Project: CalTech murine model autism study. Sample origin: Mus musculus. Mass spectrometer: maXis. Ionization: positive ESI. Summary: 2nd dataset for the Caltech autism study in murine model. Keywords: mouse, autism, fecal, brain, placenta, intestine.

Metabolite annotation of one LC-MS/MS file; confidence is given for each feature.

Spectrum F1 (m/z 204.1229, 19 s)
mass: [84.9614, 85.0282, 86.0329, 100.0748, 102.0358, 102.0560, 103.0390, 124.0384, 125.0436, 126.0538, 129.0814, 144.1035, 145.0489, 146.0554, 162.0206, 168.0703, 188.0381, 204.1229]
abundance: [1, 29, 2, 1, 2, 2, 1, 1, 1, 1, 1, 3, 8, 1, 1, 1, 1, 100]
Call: [M]+ of C9H18NO4: Acetylcarnitine, CC(=O)OC(CC(=O)O)C[N+](C)(C)C. Confidence 0.91.
Annotated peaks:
- 204.1229 = precursor
- 145.0489 = C6H9O4+ (piece *CC(CC(=O)O)OC(C)=O)
- 124.0384 = C6H6NO2+ (loss of C3H12O2)
- 102.0560 = C4H8NO2+
- 85.0282 = C4H5O2+ acylcarnitine marker
Candidates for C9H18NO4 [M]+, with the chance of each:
- Acetylcarnitine, CC(=O)OC(CC(=O)O)C[N+](C)(C)C: 91%
- something else: 9%

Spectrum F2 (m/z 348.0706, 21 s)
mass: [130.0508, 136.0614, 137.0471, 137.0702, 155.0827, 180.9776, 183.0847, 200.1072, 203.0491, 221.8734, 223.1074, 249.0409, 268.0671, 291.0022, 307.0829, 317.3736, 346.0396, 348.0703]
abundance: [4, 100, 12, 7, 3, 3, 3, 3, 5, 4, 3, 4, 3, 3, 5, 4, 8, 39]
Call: [M+H]+ of C10H14N5O7P: adenosine 5'-monophosphate, Nc1ncnc2c1ncn2C1OC(COP(=O)(O)O)C(O)C1O, or an isomer much like it. Confidence 0.93.
Annotated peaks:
- 348.0703 = precursor
- 137.0702 = C7H9N2O+
- 130.0508 = C5H8NO3+
Candidates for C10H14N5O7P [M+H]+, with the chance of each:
- adenosine 5'-monophosphate, Nc1ncnc2c1ncn2C1OC(COP(=O)(O)O)C(O)C1O: 45%
- 3'-AMP, Nc1ncnc2c1ncn2C1OC(CO)C(OP(=O)(O)O)C1O: 13%
- 7-(5-O-phosphono-ribofuranosyl)-7H-purin-2-amine, N=c1nc2ncn(C3OC(COP(=O)(O)O)C(O)C3O)c2c[nH]1: 10%
- 2'-Adenylic acid, Nc1ncnc2c1ncn2C1OC(CO)C(O)C1OP(=O)(O)O: 9%
- Nc1ncnc2c1ncn2C1(O)OCC(OCP(=O)(O)O)C1O: 7%
- something else: 16%

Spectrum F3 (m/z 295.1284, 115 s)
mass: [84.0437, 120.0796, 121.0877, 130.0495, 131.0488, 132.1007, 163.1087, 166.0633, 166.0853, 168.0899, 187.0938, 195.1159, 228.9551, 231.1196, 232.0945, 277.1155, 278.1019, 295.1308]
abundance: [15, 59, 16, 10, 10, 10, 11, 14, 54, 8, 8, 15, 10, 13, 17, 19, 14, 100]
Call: [M+H]+ of C14H18N2O5: Glutamylphenylalanine, NC(CCC(=O)NC(Cc1ccccc1)C(=O)O)C(=O)O. Likely class: Carboxylic acids and derivatives. Confidence 1.00.
Annotated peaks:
- 295.1308 = precursor
- 278.1019 = C14H16NO5+ (loss of NH3)
- 166.0853 = C9H12NO2+ (piece *NC(Cc1ccccc1)C(=O)O)
- 166.0633 = C9H10O3+•
- 163.1087 = C6H15N2O3+
- 132.1007 = C6H14NO2+
- 131.0488 = C9H7O+
- 130.0495 = C5H8NO3+ (piece *C(=O)CCC(N)C(=O)O)
- 121.0877 = C8H11N+•
- 120.0796 = C8H10N+ phenylalanine immonium
- 84.0437 = C4H6NO+
Candidates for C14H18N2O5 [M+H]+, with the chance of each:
- Glutamylphenylalanine, NC(CCC(=O)NC(Cc1ccccc1)C(=O)O)C(=O)O: 100%
- something else: 0%

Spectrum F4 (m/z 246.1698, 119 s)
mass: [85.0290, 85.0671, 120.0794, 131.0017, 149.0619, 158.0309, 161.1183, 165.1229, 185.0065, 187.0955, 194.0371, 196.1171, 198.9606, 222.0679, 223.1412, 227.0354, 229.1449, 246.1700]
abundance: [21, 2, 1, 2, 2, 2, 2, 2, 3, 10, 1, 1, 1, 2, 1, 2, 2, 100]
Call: The ion is C12H24NO4+. Confidence 0.99.
Annotated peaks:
- 246.1700 = precursor
- 229.1449 = C12H21O4+ (loss of NH3)
- 187.0955 = C9H15O4+ (loss of C3H9N)
- 161.1183 = C8H17O3+ (loss of C4H7NO)
- 85.0290 = C4H5O2+

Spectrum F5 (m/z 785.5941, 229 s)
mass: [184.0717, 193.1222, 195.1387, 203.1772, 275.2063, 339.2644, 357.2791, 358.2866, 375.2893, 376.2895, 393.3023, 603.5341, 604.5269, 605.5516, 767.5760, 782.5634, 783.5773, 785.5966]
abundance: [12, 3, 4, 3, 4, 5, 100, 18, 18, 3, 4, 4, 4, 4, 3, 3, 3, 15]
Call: The ion is C48H81O8+. Likely class: Steroids and steroid derivatives. Confidence 1.00.
Annotated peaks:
- 785.5966 = precursor
- 603.5341 = C39H71O4+
- 375.2893 = C24H39O3+
- 358.2866 = C24H38O2+•
- 357.2791 = C24H37O2+
- 184.0717 = C9H12O4+•
Candidates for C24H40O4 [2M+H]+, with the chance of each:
- ChenoDeoxyCholic acid, CC(CCC(=O)O)C1CCC2C3C(O)CC4CC(O)CCC4(C)C3CCC12C: 30%
- CC(CCC(=O)O)C1CCC2C3CCC4CC(O)CCC4(C)C3C(O)CC12C: 10%
- Hyodeoxycholic acid, CC(CCC(=O)O)C1CCC2C3CC(O)C4CC(O)CCC4(C)C3CCC12C: 9%
- Deoxycholic acid, CC(CCC(=O)O)C1CCC2C3CCC4CC(O)CCC4(C)C3CC(O)C12C: 9%
- 1beta,3alpha-Dihydroxy-5beta-cholan-24-oic Acid, CC(CCC(=O)O)C1CCC2C3CCC4CC(O)CC(O)C4(C)C3CCC12C: 7%
- something else: 35%

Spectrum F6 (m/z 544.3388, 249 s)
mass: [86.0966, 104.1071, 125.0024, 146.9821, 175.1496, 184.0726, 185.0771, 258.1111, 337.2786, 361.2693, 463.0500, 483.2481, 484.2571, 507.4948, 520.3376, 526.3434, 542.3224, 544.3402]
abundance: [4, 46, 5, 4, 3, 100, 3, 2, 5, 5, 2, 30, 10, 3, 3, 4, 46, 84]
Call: [M+H]+ of LPC 20:4, C28H50NO7P. Confidence 0.91.
Annotated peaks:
- 544.3402 = precursor
- 184.0726 = C5H15NO4P+
- 104.1071 = C5H14NO+
- 86.0966 = C5H12N+

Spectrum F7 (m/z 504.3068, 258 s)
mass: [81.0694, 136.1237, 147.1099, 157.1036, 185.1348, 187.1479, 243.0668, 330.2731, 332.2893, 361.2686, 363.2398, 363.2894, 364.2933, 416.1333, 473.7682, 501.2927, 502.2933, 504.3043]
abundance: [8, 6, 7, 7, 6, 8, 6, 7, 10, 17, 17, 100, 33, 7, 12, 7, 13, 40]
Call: [M+H]+ of LPE 20:3, C25H46NO7P (rule-based lipid annotation).
Annotated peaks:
- 504.3043 = precursor
- 363.2894 = C23H39O3+
- 243.0668 = C14H11O4+
- 187.1479 = C14H19+
- 81.0694 = C6H9+

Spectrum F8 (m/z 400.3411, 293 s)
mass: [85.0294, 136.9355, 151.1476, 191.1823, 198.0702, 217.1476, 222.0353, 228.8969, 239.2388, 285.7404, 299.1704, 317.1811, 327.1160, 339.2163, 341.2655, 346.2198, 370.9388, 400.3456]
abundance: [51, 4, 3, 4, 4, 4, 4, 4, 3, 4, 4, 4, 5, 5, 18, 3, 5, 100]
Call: The ion is C23H46NO4+. Likely class: Fatty Acyls. Confidence 0.99.
Annotated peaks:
- 400.3456 = precursor
- 239.2388 = C16H31O+
- 151.1476 = C11H19+
- 85.0294 = C4H5O2+

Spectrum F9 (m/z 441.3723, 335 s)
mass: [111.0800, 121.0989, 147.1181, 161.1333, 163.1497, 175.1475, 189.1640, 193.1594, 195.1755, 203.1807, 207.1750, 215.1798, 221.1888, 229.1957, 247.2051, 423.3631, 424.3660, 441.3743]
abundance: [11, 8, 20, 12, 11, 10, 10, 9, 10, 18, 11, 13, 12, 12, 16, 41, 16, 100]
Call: The ion is C30H49O2+. Confidence 1.00.
Annotated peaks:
- 441.3743 = precursor
- 423.3631 = C30H47O+ (loss of H2O)
- 247.2051 = C17H27O+
- 229.1957 = C17H25+
- 221.1888 = C15H25O+
- 215.1798 = C16H23+
- 207.1750 = C14H23O+
- 203.1807 = C15H23+
- 195.1755 = C13H23O+
- 193.1594 = C13H21O+
- 189.1640 = C14H21+
- 175.1475 = C13H19+
- 161.1333 = C12H17+
- 147.1181 = C11H15+
- 111.0800 = C7H11O+

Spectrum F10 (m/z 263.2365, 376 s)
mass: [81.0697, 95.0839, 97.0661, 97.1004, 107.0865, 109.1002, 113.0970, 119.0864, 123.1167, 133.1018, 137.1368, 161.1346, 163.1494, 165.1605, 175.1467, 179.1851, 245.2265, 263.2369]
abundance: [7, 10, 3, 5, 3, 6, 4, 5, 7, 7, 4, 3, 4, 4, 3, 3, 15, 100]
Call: The ion is C18H31O+. Likely class: Fatty Acyls. Confidence 1.00.
Annotated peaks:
- 263.2369 = precursor
- 245.2265 = C18H29+ (loss of H2O)
- 163.1494 = C12H19+
- 133.1018 = C10H13+
- 123.1167 = C9H15+
- 119.0864 = C9H11+
- 113.0970 = C7H13O+
- 109.1002 = C8H13+
- 107.0865 = C8H11+
- 97.1004 = C7H13+
- 81.0697 = C6H9+

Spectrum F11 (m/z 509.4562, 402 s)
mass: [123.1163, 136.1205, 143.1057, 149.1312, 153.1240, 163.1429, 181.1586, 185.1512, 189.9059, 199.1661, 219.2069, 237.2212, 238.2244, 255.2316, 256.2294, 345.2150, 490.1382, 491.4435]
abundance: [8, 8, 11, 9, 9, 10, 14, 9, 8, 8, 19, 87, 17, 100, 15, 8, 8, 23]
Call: The ion is C32H61O4+. Confidence 1.00.
Annotated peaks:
- 491.4435 = C32H59O3+ (loss of H2O)
- 255.2316 = C16H31O2+
- 237.2212 = C16H29O+
- 181.1586 = C12H21O+
- 149.1312 = C11H17+
- 143.1057 = C8H15O2+
- 123.1163 = C9H15+

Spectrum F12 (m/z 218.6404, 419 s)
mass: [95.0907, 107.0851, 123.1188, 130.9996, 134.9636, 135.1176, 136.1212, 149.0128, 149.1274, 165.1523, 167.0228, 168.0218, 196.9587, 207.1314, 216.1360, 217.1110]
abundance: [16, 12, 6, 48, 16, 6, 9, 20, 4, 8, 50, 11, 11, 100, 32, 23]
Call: No confident match or formula.

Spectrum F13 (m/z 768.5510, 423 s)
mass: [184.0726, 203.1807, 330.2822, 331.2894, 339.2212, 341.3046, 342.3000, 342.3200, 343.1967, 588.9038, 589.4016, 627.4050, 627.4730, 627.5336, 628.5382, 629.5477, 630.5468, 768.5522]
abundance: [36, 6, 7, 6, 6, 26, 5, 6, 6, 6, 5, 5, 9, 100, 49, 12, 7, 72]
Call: The ion is C43H79NO8P+. Likely class: Glycerophospholipids. Confidence 0.98.
Annotated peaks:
- 768.5522 = precursor
- 630.5468 = C40H72NO4+
- 629.5477 = C41H73O4+
- 627.5336 = C41H71O4+
- 627.4730 = C36H68O6P+
- 627.4050 = C34H60O8P+
- 342.3000 = C20H40NO3+
- 341.3046 = C21H41O3+
- 203.1807 = C15H23+
- 184.0726 = C5H15NO4P+

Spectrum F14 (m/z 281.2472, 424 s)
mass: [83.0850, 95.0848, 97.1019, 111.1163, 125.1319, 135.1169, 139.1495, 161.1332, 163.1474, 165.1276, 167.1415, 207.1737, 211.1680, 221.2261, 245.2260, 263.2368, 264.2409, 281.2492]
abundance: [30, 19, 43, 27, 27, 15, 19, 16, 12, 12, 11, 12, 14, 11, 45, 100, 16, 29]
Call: The ion is C18H33O2+. Likely class: Fatty Acyls. Confidence 1.00.
Annotated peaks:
- 281.2492 = precursor
- 263.2368 = C18H31O+ (loss of H2O)
- 245.2260 = C18H29+ (loss of 2 H2O)
- 221.2261 = C16H29+ (loss of C2H4O2)
- 211.1680 = C13H23O2+ (loss of C5H10)
- 207.1737 = C14H23O+ (loss of C4H10O)
- 165.1276 = C11H17O+
- 163.1474 = C12H19+
- 135.1169 = C10H15+
- 125.1319 = C9H17+
- 111.1163 = C8H15+
- 97.1019 = C7H13+
- 95.0848 = C7H11+
- 83.0850 = C6H11+

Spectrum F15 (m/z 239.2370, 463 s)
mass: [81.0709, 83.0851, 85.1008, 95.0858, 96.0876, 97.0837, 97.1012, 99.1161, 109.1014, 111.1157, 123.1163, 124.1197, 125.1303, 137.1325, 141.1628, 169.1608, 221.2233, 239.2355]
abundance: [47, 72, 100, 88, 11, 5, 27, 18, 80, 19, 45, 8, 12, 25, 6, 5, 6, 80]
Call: The ion is C16H31O+. Likely class: Fatty Acyls. Possibly formed in the source. Confidence 1.00.
Annotated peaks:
- 239.2355 = precursor
- 141.1628 = C10H21+ (loss of C6H10O)
- 137.1325 = C10H17+
- 123.1163 = C9H15+
- 111.1157 = C8H15+
- 109.1014 = C8H13+
- 99.1161 = C7H15+
- 97.1012 = C7H13+
- 95.0858 = C7H11+
- 85.1008 = C6H13+
- 83.0851 = C6H11+
- 81.0709 = C6H9+

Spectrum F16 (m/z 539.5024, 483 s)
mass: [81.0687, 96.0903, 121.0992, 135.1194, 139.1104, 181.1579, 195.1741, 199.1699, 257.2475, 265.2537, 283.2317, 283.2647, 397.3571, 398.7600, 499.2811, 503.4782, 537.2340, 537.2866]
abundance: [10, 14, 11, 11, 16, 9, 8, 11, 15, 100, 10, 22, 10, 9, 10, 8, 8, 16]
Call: The ion is C34H67O4+. Likely class: Fatty Acyls. Confidence 0.94.
Annotated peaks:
- 283.2647 = C18H35O2+
- 265.2537 = C18H33O+
- 257.2475 = C16H33O2+
- 199.1699 = C12H23O2+
- 195.1741 = C13H23O+
- 181.1579 = C12H21O+
- 81.0687 = C6H9+

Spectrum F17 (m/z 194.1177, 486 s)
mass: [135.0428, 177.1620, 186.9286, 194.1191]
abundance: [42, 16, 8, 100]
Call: The ion is C11H16NO2+. Confidence 0.96.
Annotated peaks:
- 194.1191 = precursor
- 135.0428 = C8H7O2+ (loss of C3H9N)

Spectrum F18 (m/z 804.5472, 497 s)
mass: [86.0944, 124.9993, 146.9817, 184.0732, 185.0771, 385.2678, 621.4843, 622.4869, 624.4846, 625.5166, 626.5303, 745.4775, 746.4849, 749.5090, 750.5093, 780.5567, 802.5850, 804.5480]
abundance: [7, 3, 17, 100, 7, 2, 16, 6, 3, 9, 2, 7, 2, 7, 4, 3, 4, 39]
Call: The ion is C44H80NNaO8P+. Likely class: Glycerophospholipids. Confidence 0.98.
Annotated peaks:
- 804.5480 = precursor
- 745.4775 = C41H71NaO8P+ (loss of C3H9N)
- 146.9817 = C2H5NaO4P+

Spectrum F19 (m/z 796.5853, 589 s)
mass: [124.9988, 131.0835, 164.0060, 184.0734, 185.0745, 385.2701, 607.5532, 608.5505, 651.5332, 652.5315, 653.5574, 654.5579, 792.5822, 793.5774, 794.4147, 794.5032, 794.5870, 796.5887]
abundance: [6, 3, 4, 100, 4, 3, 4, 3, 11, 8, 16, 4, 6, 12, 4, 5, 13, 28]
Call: The ion is C45H83NO8P+. Likely class: Glycerophospholipids. Confidence 0.99.
Annotated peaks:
- 796.5887 = precursor
- 184.0734 = C5H15NO4P+
- 124.9988 = C2H6O4P+

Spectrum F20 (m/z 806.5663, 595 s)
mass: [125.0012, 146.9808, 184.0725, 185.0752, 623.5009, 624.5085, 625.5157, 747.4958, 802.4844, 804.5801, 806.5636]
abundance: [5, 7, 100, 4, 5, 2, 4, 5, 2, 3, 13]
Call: C46H81NO8P+; most likely C46H80NO8P as [M+H]+. No structure assigned. Likely class: Glycerophospholipids. Confidence 0.94.
Annotated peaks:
- 806.5636 = precursor
- 747.4958 = C43H72O8P+ (loss of C3H9N)
- 184.0725 = C5H15NO4P+

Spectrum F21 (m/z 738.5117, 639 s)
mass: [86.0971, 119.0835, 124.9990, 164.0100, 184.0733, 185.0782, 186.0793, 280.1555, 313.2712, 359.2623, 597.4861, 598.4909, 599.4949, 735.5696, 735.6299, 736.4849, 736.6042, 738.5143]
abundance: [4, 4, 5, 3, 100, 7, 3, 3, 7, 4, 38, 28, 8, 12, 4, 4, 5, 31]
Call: The ion is C41H73NO8P+. Likely class: Glycerophospholipids. Confidence 0.99.
Annotated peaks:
- 738.5143 = precursor
- 184.0733 = C5H15NO4P+
- 124.9990 = C2H6O4P+

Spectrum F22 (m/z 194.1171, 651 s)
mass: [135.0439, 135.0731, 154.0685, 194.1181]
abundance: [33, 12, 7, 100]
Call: The ion is C11H16NO2+. Confidence 0.99.
Annotated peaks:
- 194.1181 = precursor
- 135.0439 = C8H7O2+ (loss of C3H9N)

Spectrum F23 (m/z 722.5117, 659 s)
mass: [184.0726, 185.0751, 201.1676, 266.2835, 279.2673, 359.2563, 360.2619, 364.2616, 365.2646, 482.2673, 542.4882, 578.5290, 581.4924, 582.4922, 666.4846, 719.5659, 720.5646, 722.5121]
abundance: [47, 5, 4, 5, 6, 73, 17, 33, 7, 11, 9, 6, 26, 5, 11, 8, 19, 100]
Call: The ion is C41H73NO7P+. Likely class: Glycerophospholipids. Confidence 1.00.
Annotated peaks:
- 722.5121 = precursor
- 666.4846 = C38H69NO6P+ (loss of C3H4O)
- 581.4924 = C39H65O3+
- 578.5290 = C40H68NO+
- 482.2673 = C25H41NO6P+
- 359.2563 = C23H35O3+
- 279.2673 = C19H35O+
- 266.2835 = C18H36N+
- 184.0726 = C5H15NO4P+

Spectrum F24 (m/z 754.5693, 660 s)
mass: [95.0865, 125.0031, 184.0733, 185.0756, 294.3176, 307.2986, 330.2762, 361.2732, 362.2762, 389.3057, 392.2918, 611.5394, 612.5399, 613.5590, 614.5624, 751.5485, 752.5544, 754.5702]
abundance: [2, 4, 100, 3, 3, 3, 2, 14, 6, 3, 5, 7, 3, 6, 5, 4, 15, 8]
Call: The ion is C43H81NO7P+. Likely class: Glycerophospholipids. Confidence 0.92.
Annotated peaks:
- 754.5702 = precursor
- 614.5624 = C37H77NO3P+
- 613.5590 = C41H73O3+
- 611.5394 = C41H71O3+
- 361.2732 = C23H37O3+
- 184.0733 = C5H15NO4P+

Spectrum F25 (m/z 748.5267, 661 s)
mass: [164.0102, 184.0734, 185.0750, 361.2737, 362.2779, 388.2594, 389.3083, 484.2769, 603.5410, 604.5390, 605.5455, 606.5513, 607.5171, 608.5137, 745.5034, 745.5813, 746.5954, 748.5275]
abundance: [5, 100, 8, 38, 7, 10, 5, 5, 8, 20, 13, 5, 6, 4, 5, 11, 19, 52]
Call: The ion is C43H75NO7P+. Likely class: Glycerophospholipids. Confidence 0.97.
Annotated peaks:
- 748.5275 = precursor
- 388.2594 = C20H39NO4P+
- 361.2737 = C23H37O3+
- 184.0734 = C5H15NO4P+
- 164.0102 = C4H7NO4P+

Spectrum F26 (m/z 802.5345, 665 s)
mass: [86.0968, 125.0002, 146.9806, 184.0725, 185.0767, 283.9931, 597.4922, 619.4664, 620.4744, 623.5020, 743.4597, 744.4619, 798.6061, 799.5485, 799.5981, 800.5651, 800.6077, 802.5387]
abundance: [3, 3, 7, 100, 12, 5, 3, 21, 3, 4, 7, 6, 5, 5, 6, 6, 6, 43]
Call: The ion is C44H78NNaO8P+. Likely class: Glycerophospholipids. This ion alone may not settle the call. Confidence 0.92.
Annotated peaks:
- 802.5387 = precursor
- 744.4619 = C40H68NNaO8P+ (loss of C4H10)
- 743.4597 = C41H69NaO8P+ (loss of C3H9N)
- 283.9931 = C8H8NNaO7P+
- 146.9806 = C2H5NaO4P+

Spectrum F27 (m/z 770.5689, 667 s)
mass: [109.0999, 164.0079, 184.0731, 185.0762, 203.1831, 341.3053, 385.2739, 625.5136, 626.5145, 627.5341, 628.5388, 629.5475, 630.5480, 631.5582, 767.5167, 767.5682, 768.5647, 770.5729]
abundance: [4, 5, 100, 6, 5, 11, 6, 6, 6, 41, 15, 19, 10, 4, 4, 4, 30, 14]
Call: The ion is C43H81NO8P+. Likely class: Glycerophospholipids. Confidence 0.95.
Annotated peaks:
- 770.5729 = precursor
- 629.5475 = C41H73O4+
- 627.5341 = C41H71O4+
- 341.3053 = C21H41O3+
- 184.0731 = C5H15NO4P+

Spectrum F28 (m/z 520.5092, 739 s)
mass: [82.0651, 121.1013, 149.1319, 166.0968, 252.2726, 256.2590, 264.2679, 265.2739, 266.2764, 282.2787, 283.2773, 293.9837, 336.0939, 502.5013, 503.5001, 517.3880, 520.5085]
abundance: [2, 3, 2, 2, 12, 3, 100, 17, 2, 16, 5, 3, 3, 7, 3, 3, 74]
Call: The ion is C34H66NO2+. Likely class: Sphingolipids. Confidence 1.00.
Annotated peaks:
- 520.5085 = precursor
- 502.5013 = C34H64NO+ (loss of H2O)
- 282.2787 = C18H36NO+
- 264.2679 = C18H34N+

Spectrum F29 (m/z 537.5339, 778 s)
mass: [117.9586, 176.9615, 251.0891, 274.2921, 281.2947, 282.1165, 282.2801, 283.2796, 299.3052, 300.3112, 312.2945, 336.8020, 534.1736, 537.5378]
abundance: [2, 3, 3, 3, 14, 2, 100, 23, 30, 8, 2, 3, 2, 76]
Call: C34H69N2O2+; most likely C34H68N2O2 as [M+H]+. No structure assigned. Likely class: Fatty Acyls. Confidence 0.97.
Annotated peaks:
- 537.5378 = precursor
- 299.3052 = C18H39N2O+
- 282.2801 = C18H36NO+
- 281.2947 = C18H37N2+
Candidates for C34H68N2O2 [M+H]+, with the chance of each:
- N-[2-(hexadecanoylamino)ethyl]hexadecanamide, CCCCCCCCCCCCCCCC(=O)NCCNC(=O)CCCCCCCCCCCCCCC: 47%
- something else: 53%

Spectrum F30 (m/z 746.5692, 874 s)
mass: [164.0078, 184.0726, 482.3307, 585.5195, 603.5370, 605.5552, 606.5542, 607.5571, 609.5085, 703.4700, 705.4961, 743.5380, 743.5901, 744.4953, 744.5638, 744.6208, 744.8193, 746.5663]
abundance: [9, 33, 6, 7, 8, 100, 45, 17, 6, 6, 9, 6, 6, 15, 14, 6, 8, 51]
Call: The ion is C41H81NO8P+. Likely class: Glycerophospholipids. Confidence 1.00.
Annotated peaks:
- 746.5663 = precursor
- 606.5542 = C35H77NO4P+
- 605.5552 = C39H73O4+
- 603.5370 = C39H71O4+
- 184.0726 = C5H15NO4P+
